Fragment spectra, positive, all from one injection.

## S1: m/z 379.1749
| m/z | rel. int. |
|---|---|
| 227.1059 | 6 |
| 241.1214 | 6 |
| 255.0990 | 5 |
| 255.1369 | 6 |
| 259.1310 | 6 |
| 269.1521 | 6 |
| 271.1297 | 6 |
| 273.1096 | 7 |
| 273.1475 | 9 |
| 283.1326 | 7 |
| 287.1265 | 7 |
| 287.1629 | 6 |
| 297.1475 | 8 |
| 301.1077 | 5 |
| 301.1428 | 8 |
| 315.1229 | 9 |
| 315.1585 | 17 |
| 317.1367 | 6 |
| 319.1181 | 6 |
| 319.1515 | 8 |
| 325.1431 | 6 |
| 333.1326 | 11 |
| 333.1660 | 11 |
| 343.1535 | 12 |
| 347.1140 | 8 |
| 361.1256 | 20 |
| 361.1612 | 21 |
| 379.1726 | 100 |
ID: Ion C20H27O7+, likely [M+H]+ of C20H26O7; structure open. Estimated probability 0.98. RT = 4.8 min.
Peak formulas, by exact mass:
227.1059 C15H15O2+
241.1214 C16H17O2+
255.1369 C17H19O2+
259.1310 C16H19O3+
269.1521 C18H21O2+
273.1096 C16H17O4+
273.1475 C17H21O3+
283.1326 C18H19O3+
287.1265 C17H19O4+
287.1629 C18H23O3+
297.1475 C19H21O3+
301.1428 C18H21O4+
315.1585 C19H23O4+
317.1367 C18H21O5+
319.1515 C18H23O5+
325.1431 C20H21O4+
333.1326 C18H21O6+
343.1535 C20H23O5+
361.1612 C20H25O6+
379.1726 C20H27O7+ (precursor)

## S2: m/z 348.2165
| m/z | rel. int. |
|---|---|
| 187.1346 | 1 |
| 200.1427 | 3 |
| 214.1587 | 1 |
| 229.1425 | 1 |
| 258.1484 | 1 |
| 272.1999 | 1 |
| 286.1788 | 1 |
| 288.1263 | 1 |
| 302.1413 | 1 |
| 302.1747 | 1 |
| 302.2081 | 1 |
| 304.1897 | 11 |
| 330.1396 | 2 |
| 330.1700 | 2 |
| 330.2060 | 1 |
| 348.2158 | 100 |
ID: Ion C20H30NO4+, likely [M+H]+ of C20H29NO4; structure open. Estimated probability 0.74. RT = 4.1 min.
Peak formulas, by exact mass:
187.1346 C13H17N+•
200.1427 C14H18N+
214.1587 C15H20N+
229.1425 C12H21O4+
258.1484 C16H20NO2+
272.1999 C18H26NO+
286.1788 C18H24NO2+
302.1747 C18H24NO3+
304.1897 C18H26NO3+
330.2060 C20H28NO3+
348.2158 C20H30NO4+ (precursor)

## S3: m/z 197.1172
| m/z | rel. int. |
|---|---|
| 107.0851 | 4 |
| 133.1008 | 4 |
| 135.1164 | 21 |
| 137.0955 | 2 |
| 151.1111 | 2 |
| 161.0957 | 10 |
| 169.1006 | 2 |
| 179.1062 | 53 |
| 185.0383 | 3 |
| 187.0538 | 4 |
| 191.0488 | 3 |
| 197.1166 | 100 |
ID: Level 2: Loliolide | C11H16O3 | [M+H]+ | CC1(C)CC(O)CC2(C)OC(=O)C=C12. Class: Organoheterocyclic compounds > Benzofurans. RT = 4.3 min.
Peak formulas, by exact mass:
107.0851 C8H11+
133.1008 C10H13+
135.1164 C10H15+
137.0955 C9H13O+
151.1111 C10H15O+
161.0957 C11H13O+
179.1062 C11H15O2+
197.1166 C11H17O3+ (precursor)

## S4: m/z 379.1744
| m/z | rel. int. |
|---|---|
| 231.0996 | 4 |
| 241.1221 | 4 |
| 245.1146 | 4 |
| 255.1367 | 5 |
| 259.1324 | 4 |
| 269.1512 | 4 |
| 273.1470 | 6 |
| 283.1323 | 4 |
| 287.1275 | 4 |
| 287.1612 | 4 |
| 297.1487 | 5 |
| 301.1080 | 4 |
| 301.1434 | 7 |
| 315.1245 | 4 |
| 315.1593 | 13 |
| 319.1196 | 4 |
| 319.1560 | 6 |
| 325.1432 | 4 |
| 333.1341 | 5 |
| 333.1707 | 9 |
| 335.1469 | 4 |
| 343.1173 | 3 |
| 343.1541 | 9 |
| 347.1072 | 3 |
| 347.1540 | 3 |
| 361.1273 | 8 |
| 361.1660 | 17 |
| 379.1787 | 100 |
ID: Not annotated. RT = 5.1 min

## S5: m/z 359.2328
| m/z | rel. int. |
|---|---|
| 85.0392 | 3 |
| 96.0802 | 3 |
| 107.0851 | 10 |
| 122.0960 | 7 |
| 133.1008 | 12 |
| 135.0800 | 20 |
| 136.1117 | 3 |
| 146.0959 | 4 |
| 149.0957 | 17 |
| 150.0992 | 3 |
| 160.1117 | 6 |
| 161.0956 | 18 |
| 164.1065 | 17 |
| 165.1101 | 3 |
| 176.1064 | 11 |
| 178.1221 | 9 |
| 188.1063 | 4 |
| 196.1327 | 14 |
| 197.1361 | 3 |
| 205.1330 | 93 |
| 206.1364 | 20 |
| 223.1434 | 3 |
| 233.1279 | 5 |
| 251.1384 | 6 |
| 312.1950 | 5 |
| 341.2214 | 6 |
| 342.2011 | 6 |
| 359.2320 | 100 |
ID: Ion formula C21H31N2O3+; adduct and structure open. Estimated probability 0.93. RT = 4.7 min.
Peak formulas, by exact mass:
107.0851 C8H11+
122.0960 C8H12N+
133.1008 C10H13+
135.0800 C9H11O+
146.0959 C10H12N+
149.0957 C10H13O+
160.1117 C11H14N+
161.0956 C11H13O+
164.1065 C10H14NO+
176.1064 C11H14NO+
178.1221 C11H16NO+
188.1063 C12H14NO+
196.1327 C11H18NO2+
205.1330 C12H17N2O+
233.1279 C13H17N2O2+
251.1384 C13H19N2O3+
312.1950 C20H26NO2+
341.2214 C21H29N2O2+
359.2320 C21H31N2O3+ (precursor)

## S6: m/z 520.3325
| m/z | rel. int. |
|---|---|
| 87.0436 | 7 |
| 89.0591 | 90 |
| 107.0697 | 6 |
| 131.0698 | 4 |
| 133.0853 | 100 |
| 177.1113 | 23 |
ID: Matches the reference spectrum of undecaethylene glycol. Formula C22H46O12, ion [M+NH4]+, structure OCCOCCOCCOCCOCCOCCOCCOCCOCCOCCOCCO. A positional isomer or stereoisomer could give the same spectrum. (Organooxygen compounds). RT = 3.8 min.
Peak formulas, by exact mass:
87.0436 C4H7O2+
89.0591 C4H9O2+ (piece *CCOCCO)
131.0698 C6H11O3+
133.0853 C6H13O3+ (piece *CCOCCOCCO)
177.1113 C8H17O4+ (piece *CCOCCOCCOCCO)

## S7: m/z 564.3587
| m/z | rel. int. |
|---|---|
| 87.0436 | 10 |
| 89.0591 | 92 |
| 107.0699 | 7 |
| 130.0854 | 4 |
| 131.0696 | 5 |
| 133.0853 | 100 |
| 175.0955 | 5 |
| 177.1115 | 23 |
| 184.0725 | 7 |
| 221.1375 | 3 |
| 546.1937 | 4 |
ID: Tentative: dodecaethylene glycol (C24H50O13, [M+NH4]+), OCCOCCOCCOCCOCCOCCOCCOCCOCCOCCOCCOCCO, or a close isomer. RT = 4.0 min.
Peak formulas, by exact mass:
87.0436 C4H7O2+
89.0591 C4H9O2+
131.0696 C6H11O3+
133.0853 C6H13O3+
175.0955 C8H15O4+
177.1115 C8H17O4+
221.1375 C10H21O5+

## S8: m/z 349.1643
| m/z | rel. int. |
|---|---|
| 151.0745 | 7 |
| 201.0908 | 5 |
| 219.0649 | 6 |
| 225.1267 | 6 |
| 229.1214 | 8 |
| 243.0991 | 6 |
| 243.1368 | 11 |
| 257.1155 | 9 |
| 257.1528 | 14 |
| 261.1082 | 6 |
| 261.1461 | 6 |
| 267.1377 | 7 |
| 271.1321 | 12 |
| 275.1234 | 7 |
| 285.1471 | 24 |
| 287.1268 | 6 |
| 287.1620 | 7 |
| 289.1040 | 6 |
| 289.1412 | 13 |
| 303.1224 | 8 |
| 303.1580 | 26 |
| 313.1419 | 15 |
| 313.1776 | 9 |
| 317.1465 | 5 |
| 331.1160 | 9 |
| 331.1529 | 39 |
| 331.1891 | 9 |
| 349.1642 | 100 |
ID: Ion C19H25O6+, likely [M+H]+ of C19H24O6; structure open. Estimated probability 0.95. RT = 5.2 min.
Peak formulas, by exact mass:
151.0745 C9H11O2+
201.0908 C13H13O2+
219.0649 C12H11O4+
225.1267 C16H17O+
229.1214 C15H17O2+
243.1368 C16H19O2+
257.1155 C16H17O3+
257.1528 C17H21O2+
267.1377 C18H19O2+
271.1321 C17H19O3+
285.1471 C18H21O3+
287.1268 C17H19O4+
287.1620 C18H23O3+
289.1412 C17H21O4+
303.1224 C17H19O5+
303.1580 C18H23O4+
313.1419 C19H21O4+
331.1529 C19H23O5+
349.1642 C19H25O6+ (precursor)

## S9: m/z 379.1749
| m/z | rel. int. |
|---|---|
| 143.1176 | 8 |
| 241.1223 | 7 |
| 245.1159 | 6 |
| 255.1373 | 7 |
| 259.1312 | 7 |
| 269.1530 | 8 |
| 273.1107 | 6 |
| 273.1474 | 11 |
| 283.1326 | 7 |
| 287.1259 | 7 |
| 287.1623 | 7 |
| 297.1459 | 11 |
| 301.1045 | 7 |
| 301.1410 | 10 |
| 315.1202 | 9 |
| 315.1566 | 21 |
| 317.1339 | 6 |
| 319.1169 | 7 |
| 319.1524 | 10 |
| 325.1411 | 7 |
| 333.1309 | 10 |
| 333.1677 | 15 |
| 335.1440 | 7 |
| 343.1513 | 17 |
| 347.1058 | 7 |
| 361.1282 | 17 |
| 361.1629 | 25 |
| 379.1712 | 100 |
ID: Ion C20H27O7+, likely [M+H]+ of C20H26O7; structure open. Estimated probability 0.96. RT = 4.9 min.
Peak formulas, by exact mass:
245.1159 C15H17O3+
255.1373 C17H19O2+
259.1312 C16H19O3+
269.1530 C18H21O2+
273.1107 C16H17O4+
273.1474 C17H21O3+
283.1326 C18H19O3+
287.1259 C17H19O4+
287.1623 C18H23O3+
297.1459 C19H21O3+
301.1045 C17H17O5+
301.1410 C18H21O4+
315.1202 C18H19O5+
315.1566 C19H23O4+
319.1169 C17H19O6+
319.1524 C18H23O5+
325.1411 C20H21O4+
333.1309 C18H21O6+
333.1677 C19H25O5+
343.1513 C20H23O5+
361.1629 C20H25O6+
379.1712 C20H27O7+ (precursor)

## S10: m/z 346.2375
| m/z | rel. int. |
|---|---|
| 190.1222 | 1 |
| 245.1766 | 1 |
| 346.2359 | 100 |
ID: Ion formula C21H32NO3+; adduct and structure open. Estimated probability 0.98. RT = 4.1 min.
Peak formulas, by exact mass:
190.1222 C12H16NO+
245.1766 C16H23NO+•
346.2359 C21H32NO3+ (precursor)

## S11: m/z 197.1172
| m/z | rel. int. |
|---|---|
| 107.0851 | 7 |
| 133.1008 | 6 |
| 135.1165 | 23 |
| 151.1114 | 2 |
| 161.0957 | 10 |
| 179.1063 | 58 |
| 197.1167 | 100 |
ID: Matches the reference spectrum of Loliolide. Formula C11H16O3, ion [M+H]+, structure C1C(O)CC(C)(C)C2=CC(=O)OC12C. Isomers are not excluded. Compound class: Organoheterocyclic compounds > Benzofurans. RT = 4.0 min.
Peak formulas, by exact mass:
107.0851 C8H11+
133.1008 C10H13+
135.1165 C10H15+
151.1114 C10H15O+
161.0957 C11H13O+
179.1063 C11H15O2+
197.1167 C11H17O3+ (precursor)

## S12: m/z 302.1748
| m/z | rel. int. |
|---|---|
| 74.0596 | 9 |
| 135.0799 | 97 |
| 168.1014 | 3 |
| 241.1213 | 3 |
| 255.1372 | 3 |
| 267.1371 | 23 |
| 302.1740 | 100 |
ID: Ion formula C18H24NO3+; adduct and structure open. Estimated probability 1.00. RT = 5.0 min.
Peak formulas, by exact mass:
74.0596 C3H8NO+
135.0799 C9H11O+
267.1371 C18H19O2+
302.1740 C18H24NO3+ (precursor)

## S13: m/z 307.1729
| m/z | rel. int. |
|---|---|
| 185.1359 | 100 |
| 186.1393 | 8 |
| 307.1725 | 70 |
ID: Unassigned. RT = 4.2 min

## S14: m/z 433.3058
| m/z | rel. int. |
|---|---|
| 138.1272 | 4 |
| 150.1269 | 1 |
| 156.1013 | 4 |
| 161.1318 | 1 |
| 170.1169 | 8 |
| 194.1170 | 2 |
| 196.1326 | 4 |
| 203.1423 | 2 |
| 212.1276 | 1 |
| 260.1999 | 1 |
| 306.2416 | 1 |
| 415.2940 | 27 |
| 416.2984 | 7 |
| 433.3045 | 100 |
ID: Ion formula C25H41N2O4+; adduct and structure open. Estimated probability 0.99. RT = 4.9 min.
Peak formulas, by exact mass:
138.1272 C9H16N+
150.1269 C10H16N+
156.1013 C8H14NO2+
161.1318 C12H17+
170.1169 C9H16NO2+
194.1170 C11H16NO2+
196.1326 C11H18NO2+
203.1423 C14H19O+
260.1999 C17H26NO+
415.2940 C25H39N2O3+
433.3045 C25H41N2O4+ (precursor)

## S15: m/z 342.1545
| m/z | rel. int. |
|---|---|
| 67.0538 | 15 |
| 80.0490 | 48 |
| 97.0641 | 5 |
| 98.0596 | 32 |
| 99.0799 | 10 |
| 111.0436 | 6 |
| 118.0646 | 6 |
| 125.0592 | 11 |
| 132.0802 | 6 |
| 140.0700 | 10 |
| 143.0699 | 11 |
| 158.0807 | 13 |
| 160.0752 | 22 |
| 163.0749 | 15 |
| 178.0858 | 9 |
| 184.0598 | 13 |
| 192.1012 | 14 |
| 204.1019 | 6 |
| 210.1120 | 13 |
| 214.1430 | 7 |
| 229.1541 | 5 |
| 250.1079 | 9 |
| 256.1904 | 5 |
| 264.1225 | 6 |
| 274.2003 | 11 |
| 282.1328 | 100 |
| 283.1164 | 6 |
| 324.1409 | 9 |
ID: Ion formula C16H24NO7+; adduct and structure open. Estimated probability 0.99. RT = 3.5 min.
Peak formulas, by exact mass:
67.0538 C5H7+
80.0490 C5H6N+
97.0641 C6H9O+
98.0596 C5H8NO+
99.0799 C6H11O+
111.0436 C6H7O2+
118.0646 C8H8N+
125.0592 C7H9O2+
132.0802 C9H10N+
140.0700 C7H10NO2+
143.0699 C7H11O3+
158.0807 C7H12NO3+
160.0752 C10H10NO+
163.0749 C10H11O2+
178.0858 C10H12NO2+
184.0598 C8H10NO4+
192.1012 C11H14NO2+
204.1019 C12H14NO2+
210.1120 C11H16NO3+
214.1430 C11H20NO3+
264.1225 C14H18NO4+
282.1328 C14H20NO5+
283.1164 C14H19O6+

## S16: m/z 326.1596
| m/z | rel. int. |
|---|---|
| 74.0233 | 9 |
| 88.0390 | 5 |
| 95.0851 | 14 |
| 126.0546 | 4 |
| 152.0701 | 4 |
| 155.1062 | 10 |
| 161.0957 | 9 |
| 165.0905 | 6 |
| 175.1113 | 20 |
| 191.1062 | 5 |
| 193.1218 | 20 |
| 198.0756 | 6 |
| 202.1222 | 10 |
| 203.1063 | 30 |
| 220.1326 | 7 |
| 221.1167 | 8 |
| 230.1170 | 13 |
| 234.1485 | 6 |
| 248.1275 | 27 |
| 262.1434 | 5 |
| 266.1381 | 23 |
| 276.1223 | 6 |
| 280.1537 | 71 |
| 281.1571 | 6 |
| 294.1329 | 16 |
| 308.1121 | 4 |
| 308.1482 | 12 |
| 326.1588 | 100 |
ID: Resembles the [M+H]+ spectrum of 3-Pyrrolidineacetic acid, 2-carboxy-4-[(1Z,3E,5R)-5-carboxy-1-methyl-1,3-hexadien-1-yl]-, (2S,3S,4S)- (CC(=CC=CC(C)C(=O)O)C1CNC(C(=O)O)C1CC(=O)O, m/z 312.1442); the precursor differs by +CH2. That gives C16H23NO6 ([M+H]+). The formula is firmer than the structure. RT = 3.8 min.
Peak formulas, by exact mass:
88.0390 C3H6NO2+
95.0851 C7H11+
126.0546 C6H8NO2+
152.0701 C8H10NO2+
155.1062 C9H15O2+
161.0957 C11H13O+
165.0905 C10H13O2+
175.1113 C12H15O+
191.1062 C12H15O2+
193.1218 C12H17O2+
198.0756 C9H12NO4+
202.1222 C13H16NO+
203.1063 C13H15O2+
220.1326 C13H18NO2+
221.1167 C13H17O3+
230.1170 C14H16NO2+
234.1485 C14H20NO2+
248.1275 C14H18NO3+
262.1434 C15H20NO3+
266.1381 C14H20NO4+
276.1223 C15H18NO4+
280.1537 C15H22NO4+
294.1329 C15H20NO5+
308.1482 C16H22NO5+
326.1588 C16H24NO6+ (precursor)

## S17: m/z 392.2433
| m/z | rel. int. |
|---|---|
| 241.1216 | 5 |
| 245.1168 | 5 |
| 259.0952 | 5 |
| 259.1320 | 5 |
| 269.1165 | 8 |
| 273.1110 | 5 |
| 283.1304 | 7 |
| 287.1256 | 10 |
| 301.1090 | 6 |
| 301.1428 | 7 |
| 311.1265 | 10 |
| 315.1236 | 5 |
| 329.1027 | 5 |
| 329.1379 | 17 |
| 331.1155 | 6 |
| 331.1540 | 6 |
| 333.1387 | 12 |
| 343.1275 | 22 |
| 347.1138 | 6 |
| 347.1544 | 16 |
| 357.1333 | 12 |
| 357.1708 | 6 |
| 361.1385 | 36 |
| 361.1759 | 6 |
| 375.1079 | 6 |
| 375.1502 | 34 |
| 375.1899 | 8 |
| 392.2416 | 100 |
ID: Unknown. RT = 3.9 min

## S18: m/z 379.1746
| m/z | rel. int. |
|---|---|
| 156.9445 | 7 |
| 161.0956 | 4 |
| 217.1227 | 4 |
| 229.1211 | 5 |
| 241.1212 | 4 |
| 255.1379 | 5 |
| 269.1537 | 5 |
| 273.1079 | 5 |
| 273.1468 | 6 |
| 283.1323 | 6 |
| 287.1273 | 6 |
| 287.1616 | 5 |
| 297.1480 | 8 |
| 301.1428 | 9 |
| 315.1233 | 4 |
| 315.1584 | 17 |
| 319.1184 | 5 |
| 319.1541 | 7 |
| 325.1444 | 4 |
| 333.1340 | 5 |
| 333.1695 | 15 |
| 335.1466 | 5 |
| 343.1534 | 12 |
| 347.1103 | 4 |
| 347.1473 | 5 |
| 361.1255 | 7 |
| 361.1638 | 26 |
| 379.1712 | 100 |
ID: Ion C20H27O7+, likely [M+H]+ of C20H26O7; structure open. Estimated probability 0.96. RT = 5.3 min.
Peak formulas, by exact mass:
161.0956 C11H13O+
229.1211 C15H17O2+
241.1212 C16H17O2+
273.1468 C17H21O3+
283.1323 C18H19O3+
287.1273 C17H19O4+
287.1616 C18H23O3+
297.1480 C19H21O3+
301.1428 C18H21O4+
315.1584 C19H23O4+
333.1695 C19H25O5+
335.1466 C18H23O6+
343.1534 C20H23O5+
347.1473 C19H23O6+
361.1638 C20H25O6+
379.1712 C20H27O7+ (precursor)

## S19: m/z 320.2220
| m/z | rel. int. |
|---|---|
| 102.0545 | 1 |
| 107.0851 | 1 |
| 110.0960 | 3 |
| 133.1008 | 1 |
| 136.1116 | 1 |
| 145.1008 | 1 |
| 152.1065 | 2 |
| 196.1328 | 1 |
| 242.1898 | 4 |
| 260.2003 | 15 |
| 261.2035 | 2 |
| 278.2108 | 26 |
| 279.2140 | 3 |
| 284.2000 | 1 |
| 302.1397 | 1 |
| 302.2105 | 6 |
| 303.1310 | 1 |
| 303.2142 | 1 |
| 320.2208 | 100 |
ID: Ion C19H30NO3+, likely [M+H]+ of C19H29NO3; structure open. Estimated probability 0.82. RT = 3.9 min.
Peak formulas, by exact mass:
110.0960 C7H12N+
133.1008 C10H13+
136.1116 C9H14N+
152.1065 C9H14NO+
242.1898 C17H24N+
260.2003 C17H26NO+
278.2108 C17H28NO2+
284.2000 C19H26NO+
302.2105 C19H28NO2+
320.2208 C19H30NO3+ (precursor)

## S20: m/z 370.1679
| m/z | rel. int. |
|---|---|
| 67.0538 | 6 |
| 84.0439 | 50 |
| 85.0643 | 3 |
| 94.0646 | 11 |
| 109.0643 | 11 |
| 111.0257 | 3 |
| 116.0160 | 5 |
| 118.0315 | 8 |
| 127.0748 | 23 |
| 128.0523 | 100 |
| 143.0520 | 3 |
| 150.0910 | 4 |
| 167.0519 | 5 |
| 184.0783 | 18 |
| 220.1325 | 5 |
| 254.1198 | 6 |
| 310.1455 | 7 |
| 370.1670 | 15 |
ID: Ion C18H28NO5S+, likely [M+H]+ of C18H27NO5S; structure open. Estimated probability 0.84. RT = 5.3 min.
Peak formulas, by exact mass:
67.0538 C5H7+
84.0439 C4H6NO+
94.0646 C6H8N+
109.0643 C7H9O+
116.0160 C4H6NOS+
118.0315 C4H8NOS+
127.0748 C7H11O2+
128.0523 C6H10NS+
167.0519 C9H11OS+
184.0783 C9H14NOS+
220.1325 C13H18NO2+
254.1198 C13H20NO2S+
310.1455 C16H24NO3S+
370.1670 C18H28NO5S+ (precursor)

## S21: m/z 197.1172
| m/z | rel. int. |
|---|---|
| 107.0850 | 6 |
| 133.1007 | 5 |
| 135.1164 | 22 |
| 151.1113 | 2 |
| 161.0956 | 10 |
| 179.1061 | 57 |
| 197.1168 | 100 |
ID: Putatively Loliolide (C11H16O3, [M+H]+): CC1(C)CC(O)CC2(C)OC(=O)C=C12. Compound class: Organoheterocyclic compounds / Benzofurans. RT = 4.3 min.
Peak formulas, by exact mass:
107.0850 C8H11+
133.1007 C10H13+
135.1164 C10H15+
151.1113 C10H15O+
161.0956 C11H13O+
179.1061 C11H15O2+
197.1168 C11H17O3+ (precursor)

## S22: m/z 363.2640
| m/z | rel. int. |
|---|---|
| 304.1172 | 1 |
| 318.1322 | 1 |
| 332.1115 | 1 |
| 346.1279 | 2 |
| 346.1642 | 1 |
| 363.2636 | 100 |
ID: No annotation. RT = 3.6 min

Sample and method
Source given for the study: environmental samples
Mass spectrometer: LTQ Orbitrap Elite
Sample: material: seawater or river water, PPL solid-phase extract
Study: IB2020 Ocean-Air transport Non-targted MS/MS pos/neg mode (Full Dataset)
